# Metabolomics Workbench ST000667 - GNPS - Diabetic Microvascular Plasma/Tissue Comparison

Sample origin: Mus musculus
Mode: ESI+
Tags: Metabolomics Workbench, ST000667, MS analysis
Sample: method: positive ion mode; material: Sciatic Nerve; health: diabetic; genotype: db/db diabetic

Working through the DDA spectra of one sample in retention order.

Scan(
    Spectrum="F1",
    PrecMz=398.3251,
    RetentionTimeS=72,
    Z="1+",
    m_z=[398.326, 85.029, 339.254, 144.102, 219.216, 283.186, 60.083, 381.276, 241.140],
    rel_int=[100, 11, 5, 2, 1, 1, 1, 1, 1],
    label=["C23H44NO4+ (precursor)", "C4H5O2+", "C20H35O4+", "C7H14NO2+", "", "", "", "", ""]
)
acylcarnitine; CAR 16:1; C23H43NO4; [M+H]+.

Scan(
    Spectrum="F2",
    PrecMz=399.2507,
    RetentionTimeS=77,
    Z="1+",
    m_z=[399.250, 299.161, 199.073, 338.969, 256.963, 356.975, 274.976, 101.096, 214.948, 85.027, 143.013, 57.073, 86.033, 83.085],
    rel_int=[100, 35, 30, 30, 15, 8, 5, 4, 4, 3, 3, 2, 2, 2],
    label=["C18H40O7P+ (precursor)", "C12H28O6P+", "C6H16O5P+", "", "", "", "", "C6H13O+", "", "", "", "", "", "C6H11+"]
)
[M+H]+ of C18H39O7P: Tri(butoxyethyl)phosphate, CCCCOCCOP(=O)(OCCOCCCC)OCCOCCCC, or an isomer much like it. Likely class: Organic phosphoric acids and derivatives.
Structure candidates for C18H39O7P [M+H]+, most likely first: Tri(butoxyethyl)phosphate, CCCCOCCOP(=O)(OCCOCCCC)OCCOCCCC: 0.48; none of these: 0.52

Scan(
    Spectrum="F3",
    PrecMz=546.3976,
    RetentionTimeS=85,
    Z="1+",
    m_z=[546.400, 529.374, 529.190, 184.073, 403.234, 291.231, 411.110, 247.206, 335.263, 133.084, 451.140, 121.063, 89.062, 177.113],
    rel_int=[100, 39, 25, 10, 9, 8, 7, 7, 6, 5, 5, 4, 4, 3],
    label=["C29H56NO8+ (precursor)", "C29H53O8+", "", "C9H12O4+•", "C20H35O8+", "C19H31O2+", "", "C17H27O+", "", "", "", "", "", ""]
)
Likely formula C29H52O8 ([M+NH4]+, ion C29H56NO8+).
Structure candidates for C29H52O8 [M+NH4]+, most likely first: CCCCCCCCCc1ccc(OCCOCCOCCOCCOCCOCCOCCO)cc1: 0.37; CCCCCCC(C)(C)c1ccc(OCCOCCOCCOCCOCCOCCOCCO)cc1: 0.09; CC(C)CCCCCCc1ccc(OCCOCCOCCOCCOCCOCCOCCO)cc1: 0.04; none of these: 0.50

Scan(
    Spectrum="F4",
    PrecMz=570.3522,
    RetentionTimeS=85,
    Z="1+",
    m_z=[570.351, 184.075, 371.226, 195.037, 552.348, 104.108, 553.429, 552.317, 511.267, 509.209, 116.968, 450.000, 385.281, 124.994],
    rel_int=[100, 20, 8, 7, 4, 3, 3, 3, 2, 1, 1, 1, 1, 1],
    label=["C30H53NO7P+ (precursor)", "", "", "", "C30H51NO6P+", "C5H14NO+", "", "", "", "", "", "", "", ""]
)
Lipid: LPC 22:5 (C30H52NO7P, [M+H]+).

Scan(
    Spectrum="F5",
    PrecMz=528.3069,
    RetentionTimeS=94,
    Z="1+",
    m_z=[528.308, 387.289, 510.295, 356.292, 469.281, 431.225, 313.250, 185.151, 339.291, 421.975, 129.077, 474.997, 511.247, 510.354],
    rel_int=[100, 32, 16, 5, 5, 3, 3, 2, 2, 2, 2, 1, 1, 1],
    label=["C27H47NO7P+ (precursor)", "C25H39O3+", "", "", "", "", "", "", "C21H39O3+", "", "", "", "", ""]
)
Fragments are those of a lysophosphatidylethanolamine. Mass fits LPE 22:5, C27H46NO7P, as [M+H]+.

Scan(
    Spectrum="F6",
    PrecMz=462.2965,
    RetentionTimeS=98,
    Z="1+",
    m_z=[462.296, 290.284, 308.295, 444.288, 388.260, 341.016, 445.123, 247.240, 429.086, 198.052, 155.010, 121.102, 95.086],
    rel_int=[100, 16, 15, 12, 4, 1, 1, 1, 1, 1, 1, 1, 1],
    label=["C23H45NO6P+ (precursor)", "C20H36N+", "C20H38NO+", "", "C20H39NO4P+", "", "", "", "", "", "C3H8O5P+", "C9H13+", "C7H11+"]
)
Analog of LPE O-18:2; mass difference -2.0157, -H2. (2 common, 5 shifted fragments) So [M+H]+ of C23H44NO6P. The formula is firmer than the structure.

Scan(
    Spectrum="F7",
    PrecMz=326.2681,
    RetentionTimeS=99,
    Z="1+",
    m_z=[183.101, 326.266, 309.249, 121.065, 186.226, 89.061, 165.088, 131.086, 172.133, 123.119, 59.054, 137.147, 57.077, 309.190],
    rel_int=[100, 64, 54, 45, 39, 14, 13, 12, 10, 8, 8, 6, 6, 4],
    label=["C10H15O3+", "C19H36NO3+ (precursor)", "", "C8H9O+", "", "", "", "C10H11+", "C9H18NO2+", "", "", "", "", ""]
)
Ion formula C19H36NO3+; adduct and structure open.
Structure candidates for C19H32O3 [M+NH4]+, most likely first: 2-[2-(4-nonylphenoxy)ethoxy]ethanol, CCCCCCCCCc1ccc(OCCOCCO)cc1: 0.39; none of these: 0.61

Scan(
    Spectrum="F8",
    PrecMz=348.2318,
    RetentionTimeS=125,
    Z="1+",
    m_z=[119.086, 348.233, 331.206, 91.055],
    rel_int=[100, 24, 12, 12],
    label=["C9H11+", "C24H30NO+ (precursor)", "C24H27O+", "C7H7+"]
)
Likely formula C24H26O ([M+NH4]+, ion C24H30NO+).
Structure candidates for C24H26O [M+NH4]+, most likely first: 2,4-Bis(1-methyl-1-phenylethyl)phenol, CC(C)(c1ccccc1)c1ccc(O)c(C(C)(C)c2ccccc2)c1: 0.18; 3,5-bis(2-phenylpropan-2-yl)phenol, CC(C)(c1ccccc1)c1cc(O)cc(C(C)(C)c2ccccc2)c1: 0.03; none of these: 0.79

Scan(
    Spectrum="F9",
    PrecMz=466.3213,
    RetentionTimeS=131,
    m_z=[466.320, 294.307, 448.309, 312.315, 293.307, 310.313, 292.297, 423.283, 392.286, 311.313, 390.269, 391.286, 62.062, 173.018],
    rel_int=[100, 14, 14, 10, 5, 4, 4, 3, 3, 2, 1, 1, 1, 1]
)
No confident match or formula.

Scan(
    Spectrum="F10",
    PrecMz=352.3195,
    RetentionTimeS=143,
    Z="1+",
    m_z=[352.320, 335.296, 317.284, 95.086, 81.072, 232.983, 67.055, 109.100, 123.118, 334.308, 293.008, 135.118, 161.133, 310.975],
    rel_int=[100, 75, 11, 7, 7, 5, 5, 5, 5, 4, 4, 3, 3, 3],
    label=["C22H42NO2+ (precursor)", "C22H39O2+", "C22H37O+", "C7H11+", "", "", "C5H7+", "C8H13+", "C9H15+", "", "", "C10H15+", "C12H17+", ""]
)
Ion formula C22H42NO2+; adduct and structure open.

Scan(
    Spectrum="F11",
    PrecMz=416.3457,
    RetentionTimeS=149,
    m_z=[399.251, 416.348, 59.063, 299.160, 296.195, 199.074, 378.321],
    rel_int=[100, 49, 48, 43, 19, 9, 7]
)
Unassigned.

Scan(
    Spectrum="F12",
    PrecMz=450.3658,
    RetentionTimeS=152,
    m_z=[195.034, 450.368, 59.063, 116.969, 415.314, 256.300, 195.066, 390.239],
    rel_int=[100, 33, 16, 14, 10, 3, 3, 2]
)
Not annotated.

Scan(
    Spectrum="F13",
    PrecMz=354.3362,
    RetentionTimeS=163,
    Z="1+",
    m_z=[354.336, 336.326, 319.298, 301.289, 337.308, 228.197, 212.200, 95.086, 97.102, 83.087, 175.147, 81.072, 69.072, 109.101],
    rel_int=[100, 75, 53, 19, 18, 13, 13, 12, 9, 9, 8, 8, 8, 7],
    label=["C22H44NO2+ (precursor)", "C22H42NO+", "C22H39O+", "C22H37+", "", "C13H26NO2+", "C13H26NO+", "C7H11+", "C7H13+", "", "", "", "", "C8H13+"]
)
Ion formula C22H44NO2+; adduct and structure open.

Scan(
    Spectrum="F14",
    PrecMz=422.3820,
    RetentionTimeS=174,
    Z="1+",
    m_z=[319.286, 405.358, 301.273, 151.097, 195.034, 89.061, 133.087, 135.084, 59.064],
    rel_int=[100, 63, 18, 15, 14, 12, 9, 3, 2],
    label=["C18H39O4+", "C23H49O5+", "", "C6H15O4+", "", "", "", "", ""]
)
Likely formula C23H48O5 ([M+NH4]+, ion C23H52NO5+).

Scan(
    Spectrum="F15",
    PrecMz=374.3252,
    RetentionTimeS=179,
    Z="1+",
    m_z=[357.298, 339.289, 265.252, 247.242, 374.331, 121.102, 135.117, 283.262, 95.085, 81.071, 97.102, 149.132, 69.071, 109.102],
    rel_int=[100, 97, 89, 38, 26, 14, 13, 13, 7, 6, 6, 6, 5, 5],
    label=["C21H41O4+", "C21H39O3+", "C18H33O+", "C18H31+", "C21H44NO4+ (precursor)", "C9H13+", "C10H15+", "C18H35O2+", "C7H11+", "C6H9+", "C7H13+", "C11H17+", "C5H9+", "C8H13+"]
)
Lipid MG 18:1 (C21H40O4, [M+NH4]+); chains and positions are not fixed.

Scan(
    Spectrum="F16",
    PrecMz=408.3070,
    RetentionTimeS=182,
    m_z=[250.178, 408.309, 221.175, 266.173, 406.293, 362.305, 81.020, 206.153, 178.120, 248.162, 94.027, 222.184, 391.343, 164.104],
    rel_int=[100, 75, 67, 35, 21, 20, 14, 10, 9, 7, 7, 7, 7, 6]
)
Unknown.

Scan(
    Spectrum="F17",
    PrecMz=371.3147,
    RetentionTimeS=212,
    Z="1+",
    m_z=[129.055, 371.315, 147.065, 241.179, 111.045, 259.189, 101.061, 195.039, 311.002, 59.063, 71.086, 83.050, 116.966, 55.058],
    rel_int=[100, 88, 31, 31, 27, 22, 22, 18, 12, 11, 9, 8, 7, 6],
    label=["C6H9O3+", "C22H43O4+ (precursor)", "C6H11O4+", "C14H25O3+", "C6H7O2+", "C14H27O4+", "", "", "", "", "C5H11+", "C5H7O+", "", ""]
)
Likely formula C22H42O4 ([M+H]+, ion C22H43O4+). Likely class: Fatty Acyls.
Structure candidates for C22H42O4 [M+H]+, most likely first: Di(2-ethylhexyl) adipate, CCCCC(CC)COC(=O)CCCCC(=O)OCC(CC)CCCC: 0.30; Dioctyl adipate, CCCCCCCCOC(=O)CCCCC(=O)OCCCCCCCC: 0.12; bis(6-methylheptyl) hexanedioate, CC(C)CCCCCOC(=O)CCCCC(=O)OCCCCCC(C)C: 0.04; none of these: 0.54

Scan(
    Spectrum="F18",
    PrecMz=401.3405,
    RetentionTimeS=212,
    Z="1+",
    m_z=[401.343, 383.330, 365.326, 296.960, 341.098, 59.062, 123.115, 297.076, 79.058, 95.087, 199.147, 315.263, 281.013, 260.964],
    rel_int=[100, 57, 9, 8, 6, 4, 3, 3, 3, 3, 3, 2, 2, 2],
    label=["C27H45O2+ (precursor)", "C27H43O+", "", "", "", "", "", "", "", "", "C15H19+", "", "", ""]
)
Likely formula C27H44O2 ([M+H]+, ion C27H45O2+).
Structure candidates for C27H44O2 [M+H]+, most likely first: alfacalcidol, C=C1C(=CC=C2CCCC3(C)C2CCC3C(C)CCCC(C)C)CC(O)CC1O: 0.32; cholesta-5,7-dien-3beta,25-diol, CC(CCCC(C)(C)O)C1CCC2C3=CC=C4CC(O)CCC4(C)C3CCC21C: 0.18; cholesta-5,7-dien-3beta,24S-diol, CC(C)C(O)CCC(C)C1CCC2C3=CC=C4CC(O)CCC4(C)C3CCC21C: 0.07; Cholesta-5,7-diene-1,3-diol, CC(C)CCCC(C)C1CCC2C3=CC=C4CC(O)CC(O)C4(C)C3CCC21C: 0.06; cholesta-5,7-dien-3beta,4beta-diol, CC(C)CCCC(C)C1CCC2C3=CC=C4C(O)C(O)CCC4(C)C3CCC21C: 0.04; none of these: 0.33

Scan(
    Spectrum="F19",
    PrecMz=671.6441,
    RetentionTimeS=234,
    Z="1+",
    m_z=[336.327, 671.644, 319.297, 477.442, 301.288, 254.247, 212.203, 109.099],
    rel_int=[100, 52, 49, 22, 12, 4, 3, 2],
    label=["C22H42NO+", "C44H83N2O2+ (precursor)", "", "C30H57N2O2+", "C22H37+", "", "", ""]
)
Ion formula C44H83N2O2+; adduct and structure open.

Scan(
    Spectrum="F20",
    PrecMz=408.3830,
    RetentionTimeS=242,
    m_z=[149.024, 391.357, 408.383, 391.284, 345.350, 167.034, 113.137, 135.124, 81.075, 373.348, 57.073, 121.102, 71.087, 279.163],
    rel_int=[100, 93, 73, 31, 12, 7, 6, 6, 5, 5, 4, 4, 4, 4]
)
No confident match or formula.
